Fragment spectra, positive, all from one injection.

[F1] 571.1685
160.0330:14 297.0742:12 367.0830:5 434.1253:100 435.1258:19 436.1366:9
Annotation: Unassigned. It comes off at 23.6 min.

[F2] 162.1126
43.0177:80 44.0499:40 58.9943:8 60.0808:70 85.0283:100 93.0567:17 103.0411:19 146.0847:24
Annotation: The ion is C7H16NO3+. (p = 0.99). It comes off at 35.3 min.
Fragment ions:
  m/z 93.0567 C6H7N+•
  m/z 85.0283 C4H5O2+ (C3H11NO lost)
  m/z 60.0808 C3H10N+ (C4H6O3 lost)
  m/z 44.0499 C2H6N+ (C5H10O3 lost)
  m/z 43.0177 C2H3O+ (C5H13NO2 lost)

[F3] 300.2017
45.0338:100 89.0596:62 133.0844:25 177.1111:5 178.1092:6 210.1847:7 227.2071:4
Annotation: Best structure, with high confidence: Hexaethylene glycol, OCCOCCOCCOCCOCCOCCO (C12H26O7, [M+NH4]+). (p = 0.90). It comes off at 25.1 min.
Fragment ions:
  m/z 89.0596 C4H9O2+ (piece *CCOCCO)
  m/z 45.0338 C2H5O+
Structure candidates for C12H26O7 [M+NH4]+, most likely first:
  Hexaethylene glycol, OCCOCCOCCOCCOCCOCCO (0.90)
  not listed (0.10)

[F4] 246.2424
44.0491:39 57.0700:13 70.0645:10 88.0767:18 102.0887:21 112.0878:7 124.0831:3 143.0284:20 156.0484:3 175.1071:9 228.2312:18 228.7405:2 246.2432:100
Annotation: The ion is C14H32NO2+. (p = 0.96). It comes off at 27.6 min.
Fragment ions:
  m/z 246.2432 C14H32NO2+ precursor
  m/z 228.2312 C14H30NO+ (H2O lost)
  m/z 70.0645 C4H8N+ (C10H24O2 lost)
  m/z 57.0700 C4H9+ (C10H23NO2 lost)
  m/z 44.0491 C2H6N+
Structure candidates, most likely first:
  Myristic acid, CCCCCCCCCCCCCC(=O)O as [M+NH4]+ (0.30)
  2-[decyl(2-hydroxyethyl)amino]ethanol, CCCCCCCCCCN(CCO)CCO as [M+H]+ (0.30)
  not listed (0.40)

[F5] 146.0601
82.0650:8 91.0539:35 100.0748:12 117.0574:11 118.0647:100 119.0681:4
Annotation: The ion is C9H8NO+. (p = 1.00). It comes off at 20.4 min.
Fragment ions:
  m/z 118.0647 C8H8N+ (CO lost)
  m/z 117.0574 C8H7N+•
  m/z 91.0539 C7H7+ (C2HNO lost)

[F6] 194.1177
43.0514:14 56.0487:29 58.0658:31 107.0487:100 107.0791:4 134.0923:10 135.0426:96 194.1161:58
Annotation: The ion is C11H16NO2+. (p = 1.00). It comes off at 32.9 min.
Fragment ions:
  m/z 194.1161 C11H16NO2+ precursor
  m/z 107.0487 C7H7O+ (C4H9NO lost)
  m/z 58.0658 C3H8N+ (C8H8O2 lost)
  m/z 56.0487 C3H6N+ (C8H10O2 lost)

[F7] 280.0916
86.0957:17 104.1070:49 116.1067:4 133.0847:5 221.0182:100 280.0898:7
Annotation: Best structure, with high confidence: Glycero-3-phosphocholine, C[N+](C)(C)CCOP(=O)([O-])OCC(O)CO (C8H20NO6P, [M+Na]+). (p = 0.97). It comes off at 35.4 min.
Fragment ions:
  m/z 280.0898 C8H20NNaO6P+ precursor
  m/z 221.0182 C5H11NaO6P+ (piece *CCOP(=O)([O-])OCC(O)CO)
  m/z 116.1067 C6H14NO+ (C2H6NaO5P lost)
  m/z 104.1070 C5H14NO+ choline
  m/z 86.0957 C5H12N+ (C3H8NaO6P lost)
Structure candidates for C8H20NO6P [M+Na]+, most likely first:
  Glycero-3-phosphocholine, C[N+](C)(C)CCOP(=O)([O-])OCC(O)CO (0.97)
  not listed (0.03)

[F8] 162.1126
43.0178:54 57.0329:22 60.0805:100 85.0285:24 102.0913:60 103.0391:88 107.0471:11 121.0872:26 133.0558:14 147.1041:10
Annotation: The ion is C7H16NO3+. Class: Organonitrogen compounds. (p = 1.00). It comes off at 34.6 min.
Fragment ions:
  m/z 103.0391 C4H7O3+ (C3H9N lost)
  m/z 102.0913 C5H12NO+ (C2H4O2 lost)
  m/z 85.0285 C4H5O2+ (C3H11NO lost)
  m/z 60.0805 C3H10N+ (C4H6O3 lost)
  m/z 57.0329 C3H5O+ (C4H11NO2 lost)
  m/z 43.0178 C2H3O+ (C5H13NO2 lost)

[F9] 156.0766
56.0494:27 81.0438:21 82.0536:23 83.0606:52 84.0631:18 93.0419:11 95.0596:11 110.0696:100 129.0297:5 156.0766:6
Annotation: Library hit: histidine; C6H9N3O2; [M+H]+; NC(Cc1c[nH]cn1)C(=O)O. It comes off at 33.1 min.
Fragment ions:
  m/z 156.0766 C6H10N3O2+ precursor
  m/z 95.0596 C5H7N2+ (CH3NO2 lost)
  m/z 83.0606 C4H7N2+ (piece *Cc1c[nH]cn1)
  m/z 81.0438 C4H5N2+ (piece *Cc1c[nH]cn1)
  m/z 56.0494 C3H6N+ (C3H4N2O2 lost)

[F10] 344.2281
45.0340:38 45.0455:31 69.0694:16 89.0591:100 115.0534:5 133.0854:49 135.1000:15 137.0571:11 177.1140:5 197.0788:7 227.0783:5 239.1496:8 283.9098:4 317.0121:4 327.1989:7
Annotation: Best structure, with high confidence: heptaethylene glycol, OCCOCCOCCOCCOCCOCCOCCO (C14H30O8, [M+NH4]+). Class: Organooxygen compounds. (p = 0.94). It comes off at 20.0 min.
Fragment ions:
  m/z 239.1496 C10H23O6+ (piece *OCCOCCOCCOCCOCCO)
  m/z 133.0854 C6H13O3+ (piece *CCOCCOCCO)
  m/z 115.0534 C9H7+
  m/z 89.0591 C4H9O2+ (piece *CCOCCO)
  m/z 69.0694 C5H9+
  m/z 45.0340 C2H5O+
Structure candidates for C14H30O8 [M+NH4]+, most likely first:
  heptaethylene glycol, OCCOCCOCCOCCOCCOCCOCCO (0.94)
  not listed (0.06)

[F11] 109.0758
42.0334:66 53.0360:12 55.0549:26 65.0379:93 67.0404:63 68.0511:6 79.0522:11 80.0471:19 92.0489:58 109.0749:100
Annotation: Likely formula C6H8N2 ([M+H]+, ion C6H9N2+). (p = 0.99). It comes off at 33.5 min.
Fragment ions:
  m/z 109.0749 C6H9N2+ precursor
  m/z 92.0489 C6H6N+ (NH3 lost)
  m/z 65.0379 C5H5+ (CH4N2 lost)
  m/z 55.0549 C4H7+ (C2H2N2 lost)
  m/z 42.0334 C2H4N+ (C4H5N lost)
Structure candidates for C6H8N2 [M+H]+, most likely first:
  1,3-Benzenediamine, Nc1cccc(N)c1 (0.30)
  O-Phenylenediamine, Nc1ccccc1N (0.06)
  6-Methylpyridin-2-amine, Cc1cccc(N)n1 (0.06)
  not listed (0.58)

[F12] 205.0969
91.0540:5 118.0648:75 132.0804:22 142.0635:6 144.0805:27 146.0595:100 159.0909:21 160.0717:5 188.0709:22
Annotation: Level 2: Tryptophan | C11H12N2O2 | [M+H]+ | c12ccccc1[nH]cc2CC(N)C(=O)O. It comes off at 20.5 min.
Fragment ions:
  m/z 188.0709 C11H10NO2+ (NH3 lost)
  m/z 159.0909 C10H11N2+ tryptophan immonium
  m/z 146.0595 C9H8NO+ (C2H5NO lost)
  m/z 144.0805 C10H10N+ (CH3NO2 lost)
  m/z 132.0804 C9H10N+ (piece *Cc1c[nH]c2ccccc12)
  m/z 118.0648 C8H8N+ (piece *c1c[nH]c2ccccc12)
  m/z 91.0540 C7H7+ (C4H6N2O2 lost)

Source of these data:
Sample origin: Homo sapiens
Mass spectrometer: 6545 Q-TOF LC/MS
Run details: dose: 10 uL injection
Title: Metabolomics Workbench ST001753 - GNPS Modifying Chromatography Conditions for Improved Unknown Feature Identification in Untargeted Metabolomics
Keywords: GNPS
Repository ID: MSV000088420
